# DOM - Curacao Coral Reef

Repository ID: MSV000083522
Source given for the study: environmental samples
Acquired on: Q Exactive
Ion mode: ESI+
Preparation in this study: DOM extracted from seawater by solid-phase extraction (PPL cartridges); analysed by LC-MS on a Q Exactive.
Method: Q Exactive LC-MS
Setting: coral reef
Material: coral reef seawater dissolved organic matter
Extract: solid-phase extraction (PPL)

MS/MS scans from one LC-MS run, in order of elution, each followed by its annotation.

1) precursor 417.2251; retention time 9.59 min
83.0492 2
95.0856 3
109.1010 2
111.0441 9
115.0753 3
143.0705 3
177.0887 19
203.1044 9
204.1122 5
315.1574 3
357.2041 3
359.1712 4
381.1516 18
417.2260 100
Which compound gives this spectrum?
Likely formula C22H34O6 ([M+Na]+, ion C22H34NaO6+).
Peaks: m/z 83.0492 C5H7O+; m/z 95.0856 C7H11+; m/z 109.1010 C8H13+; m/z 111.0441 C6H7O2+; m/z 115.0753 C6H11O2+; m/z 143.0705 C7H11O3+; m/z 177.0887 C9H14NaO2+; m/z 203.1044 C11H16NaO2+; m/z 315.1574 C17H24NaO4+ (C5H10O2 lost); m/z 357.2041 C20H30NaO4+ (C2H4O2 lost); m/z 417.2260 C22H34NaO6+ (precursor)

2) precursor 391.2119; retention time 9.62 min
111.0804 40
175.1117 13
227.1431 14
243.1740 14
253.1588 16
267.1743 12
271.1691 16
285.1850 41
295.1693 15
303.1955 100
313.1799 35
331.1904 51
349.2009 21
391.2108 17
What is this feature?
Composition C22H31O6+; not identified further.
Peaks: m/z 111.0804 C7H11O+; m/z 175.1117 C12H15O+; m/z 227.1431 C16H19O+ (C6H12O5 lost); m/z 243.1740 C17H23O+ (C5H8O5 lost); m/z 253.1588 C18H21O+ (C4H10O5 lost); m/z 267.1743 C19H23O+ (C3H8O5 lost); m/z 271.1691 C18H23O2+ (C4H8O4 lost); m/z 285.1850 C19H25O2+ (C3H6O4 lost); m/z 295.1693 C20H23O2+ (C2H8O4 lost); m/z 303.1955 C19H27O3+ (C3H4O3 lost); m/z 313.1799 C20H25O3+ (C2H6O3 lost); m/z 331.1904 C20H27O4+ (C2H4O2 lost); m/z 349.2009 C20H29O5+ (C2H2O lost); m/z 391.2108 C22H31O6+ (precursor)

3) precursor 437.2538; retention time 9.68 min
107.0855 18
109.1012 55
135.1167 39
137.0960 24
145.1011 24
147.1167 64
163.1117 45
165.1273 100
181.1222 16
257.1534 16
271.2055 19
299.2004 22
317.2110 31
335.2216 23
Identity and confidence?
Composition C24H37O7+; not identified further.
Peaks: m/z 107.0855 C8H11+; m/z 109.1012 C8H13+; m/z 135.1167 C10H15+; m/z 137.0960 C9H13O+; m/z 145.1011 C11H13+; m/z 147.1167 C11H15+; m/z 163.1117 C11H15O+; m/z 165.1273 C11H17O+; m/z 181.1222 C11H17O2+; m/z 257.1534 C17H21O2+ (C7H16O5 lost); m/z 271.2055 C19H27O+ (C5H10O6 lost); m/z 299.2004 C20H27O2+ (C4H10O5 lost); m/z 317.2110 C20H29O3+ (C4H8O4 lost); m/z 335.2216 C20H31O4+ (C4H6O3 lost)

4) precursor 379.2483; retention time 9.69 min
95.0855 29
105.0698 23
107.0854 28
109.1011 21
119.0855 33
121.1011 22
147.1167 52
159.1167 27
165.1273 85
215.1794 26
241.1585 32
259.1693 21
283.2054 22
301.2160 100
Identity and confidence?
Likely formula C22H34O5 ([M+H]+, ion C22H35O5+).
Peaks: m/z 95.0855 C7H11+; m/z 105.0698 C8H9+; m/z 107.0854 C8H11+; m/z 109.1011 C8H13+; m/z 119.0855 C9H11+; m/z 121.1011 C9H13+; m/z 147.1167 C11H15+; m/z 159.1167 C12H15+; m/z 165.1273 C11H17O+; m/z 215.1794 C16H23+ (C6H12O5 lost); m/z 259.1693 C17H23O2+ (C5H12O3 lost); m/z 283.2054 C20H27O+ (C2H8O4 lost); m/z 301.2160 C20H29O2+ (C2H6O3 lost)

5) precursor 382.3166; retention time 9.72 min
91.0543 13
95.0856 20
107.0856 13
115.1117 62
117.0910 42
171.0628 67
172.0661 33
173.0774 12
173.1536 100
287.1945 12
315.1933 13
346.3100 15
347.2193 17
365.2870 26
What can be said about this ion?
Likely formula C19H40O6 ([M+NH4]+, ion C19H44NO6+). Likely class: Organooxygen compounds.
Peaks: m/z 91.0543 C7H7+; m/z 95.0856 C7H11+; m/z 107.0856 C8H11+; m/z 115.1117 C7H15O+; m/z 117.0910 C6H13O2+; m/z 173.1536 C10H21O2+

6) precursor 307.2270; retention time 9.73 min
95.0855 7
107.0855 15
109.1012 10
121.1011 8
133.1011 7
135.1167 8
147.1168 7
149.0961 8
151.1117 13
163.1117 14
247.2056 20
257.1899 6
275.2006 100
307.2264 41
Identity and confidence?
Composition C19H31O3+; not identified further.
Peaks: m/z 95.0855 C7H11+; m/z 107.0855 C8H11+; m/z 109.1012 C8H13+ (C11H18O3 lost); m/z 121.1011 C9H13+ (C10H18O3 lost); m/z 133.1011 C10H13+ (C9H18O3 lost); m/z 135.1167 C10H15+ (C9H16O3 lost); m/z 147.1168 C11H15+ (C8H16O3 lost); m/z 149.0961 C10H13O+ (C9H18O2 lost); m/z 151.1117 C10H15O+ (C9H16O2 lost); m/z 163.1117 C11H15O+ (C8H16O2 lost); m/z 247.2056 C17H27O+ (C2H4O2 lost); m/z 257.1899 C18H25O+ (CH6O2 lost); m/z 275.2006 C18H27O2+ (CH4O lost); m/z 307.2264 C19H31O3+ (precursor)

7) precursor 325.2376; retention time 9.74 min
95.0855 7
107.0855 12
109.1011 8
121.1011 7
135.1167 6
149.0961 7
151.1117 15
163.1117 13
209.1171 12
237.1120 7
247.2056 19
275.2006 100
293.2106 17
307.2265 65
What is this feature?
Likely formula C19H32O4 ([M+H]+, ion C19H33O4+).
Peaks: m/z 95.0855 C7H11+; m/z 107.0855 C8H11+; m/z 109.1011 C8H13+; m/z 121.1011 C9H13+; m/z 135.1167 C10H15+ (C9H18O4 lost); m/z 149.0961 C10H13O+ (C9H20O3 lost); m/z 151.1117 C10H15O+ (C9H18O3 lost); m/z 163.1117 C11H15O+ (C8H18O3 lost); m/z 209.1171 C12H17O3+ (C7H16O lost); m/z 247.2056 C17H27O+ (C2H6O3 lost); m/z 275.2006 C18H27O2+ (CH6O2 lost); m/z 293.2106 C18H29O3+ (CH4O lost); m/z 307.2265 C19H31O3+ (H2O lost)

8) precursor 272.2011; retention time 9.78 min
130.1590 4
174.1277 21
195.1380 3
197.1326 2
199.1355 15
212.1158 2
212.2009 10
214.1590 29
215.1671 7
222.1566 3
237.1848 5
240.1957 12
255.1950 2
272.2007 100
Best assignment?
Composition C18H26NO+; not identified further.
Peaks: m/z 130.1590 C8H20N+ (C10H6O lost); m/z 174.1277 C12H16N+ (C6H10O lost); m/z 197.1326 C15H17+ (C3H9NO lost); m/z 199.1355 C14H17N+•; m/z 214.1590 C15H20N+ (C3H6O lost); m/z 215.1671 C15H21N+•; m/z 272.2007 C18H26NO+ (precursor)
